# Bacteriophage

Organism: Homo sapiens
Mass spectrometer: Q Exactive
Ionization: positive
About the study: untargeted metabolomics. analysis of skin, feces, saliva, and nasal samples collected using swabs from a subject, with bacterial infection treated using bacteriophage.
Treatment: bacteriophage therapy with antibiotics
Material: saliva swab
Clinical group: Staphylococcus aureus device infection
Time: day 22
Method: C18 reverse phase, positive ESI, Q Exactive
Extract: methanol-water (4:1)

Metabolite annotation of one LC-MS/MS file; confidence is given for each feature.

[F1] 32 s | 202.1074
202.1076 100 = precursor
99.0442 82 = C5H7O2+
88.0395 69 = C3H6NO2+
86.0603 66 = C4H8NO+
156.1386 48
184.0972 44 = C9H14NO3+ (loss of H2O)
144.1021 43 = C7H14NO2+ (loss of C2H2O2)
166.0866 36 = C9H12NO2+ (loss of 2 H2O)
104.0707 30 = C4H10NO2+ (loss of C5H6O2)
70.0656 20 = C4H8N+
156.0655 19 = C7H10NO3+ (loss of C2H6O)
142.0864 19 = C7H12NO2+ (loss of C2H4O2)
124.0760 16 = C7H10NO+ (loss of C2H6O3)
116.0345 16 = C4H6NO3+ (loss of C5H10O)
138.0917 16 = C8H12NO+ (loss of CH2O2 + H2O)
138.0552 14 = C7H8NO2+ (loss of C2H8O2)
71.0496 13 = C4H7O+
88.0758 12 = C4H10NO+
84.9599 11
101.0599 11 = C5H9O2+
158.1173 10 = C8H16NO2+ (loss of CO2)
115.0387 10 = C5H7O3+ (loss of C4H9NO)
98.0965 10 = C6H12N+
166.0499 9
102.0551 8 = C4H8NO2+
184.0611 8
98.0238 8 = C4H4NO2+
95.0491 8 = C6H7O+
What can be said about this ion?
The ion is C9H16NO4+. Confidence 1.00.

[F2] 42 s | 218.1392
118.0500 100 = C4H8NO3+
72.0448 30 = C3H6NO+
172.9536 15
218.1387 9 = precursor
174.0911 8
85.0285 8 = C4H5O2+
174.1037 7
87.0442 7 = C4H7O2+
154.9417 7
172.1331 6 = C9H18NO2+ (loss of CH2O2)
88.0757 6 = C4H10NO+
159.1014 6 = C8H15O3+ (loss of C2H5NO)
194.9435 5
200.1086 4
84.0442 4
100.1117 4
126.0911 3
86.0604 3
195.9688 3
71.0496 3
Identity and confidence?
The ion is C10H20NO4+. Confidence 0.94.

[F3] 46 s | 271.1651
271.1659 100 = precursor
253.1553 31 = C13H21N2O3+ (loss of H2O)
235.1445 24 = C13H19N2O2+ (loss of 2 H2O)
179.1183 6 = C10H15N2O+ (loss of C3H8O3)
223.1446 5 = C12H19N2O2+ (loss of CH4O2)
205.1343 5 = C12H17N2O+ (loss of CH6O3)
207.1494 4 = C12H19N2O+ (loss of CH2O2 + H2O)
161.0601 3 = C10H9O2+
70.0655 3 = C4H8N+
114.0663 3
193.1341 2 = C11H17N2O+ (loss of C2H6O3)
253.0983 2
217.1341 2 = C13H17N2O+ (loss of 3 H2O)
112.0872 2
156.0121 2
137.0598 2 = C8H9O2+
197.1297 2 = C10H17N2O2+ (loss of C3H6O2)
151.1241 2 = C9H15N2+
167.0828 1
221.1318 1
163.1234 1 = C10H15N2+
118.0461 1
147.0815 1 = C10H11O+
93.0701 1 = C7H9+
165.1034 1
Best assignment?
Ion formula probably C13H23N2O4+. Confidence 0.55.

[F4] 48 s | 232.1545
85.0286 100 = C4H5O2+
232.1548 42 = precursor
173.0812 15 = C8H13O4+ (loss of C3H9N)
60.0813 11 = C3H10N+
72.0812 8 = C4H10N+
144.1019 7 = C7H14NO2+ (loss of C4H8O2)
86.0966 6 = C5H12N+
196.1331 5 = C11H18NO2+ (loss of 2 H2O)
214.1438 4
188.1183 3
87.1000 3
Identity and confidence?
Level 3: CAR 4:0 | C11H21NO4 | [M+H]+.

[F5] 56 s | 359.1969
189.1390 100 = C12H17N2+
327.1710 90 = C19H23N2O3+ (loss of CH4O)
191.1546 65 = C12H19N2+
359.1978 49 = precursor
84.0811 37 = C5H10N+
190.1467 32 = C12H18N2+•
96.0808 32 = C6H10N+
120.0809 30 = C8H10N+
112.1124 25 = C7H14N+
82.0655 23 = C5H8N+
169.0499 23 = C8H9O4+
110.0969 21 = C7H12N+
341.1848 18
95.0729 17
108.0810 15 = C7H10N+
230.0816 13 = C13H12NO3+
122.0966 9 = C8H12N+
183.0651 9 = C9H11O4+
188.1308 9
70.0655 8 = C4H8N+
177.1390 8 = C11H17N2+
97.0886 7
258.1132 7 = C15H16NO3+
94.0650 6 = C6H8N+
299.1382 5
148.1002 5
312.1447 5
162.1154 4
Annotation?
Ion C20H27N2O4+, likely [M+H]+ of C20H26N2O4; structure open. Confidence 0.70.
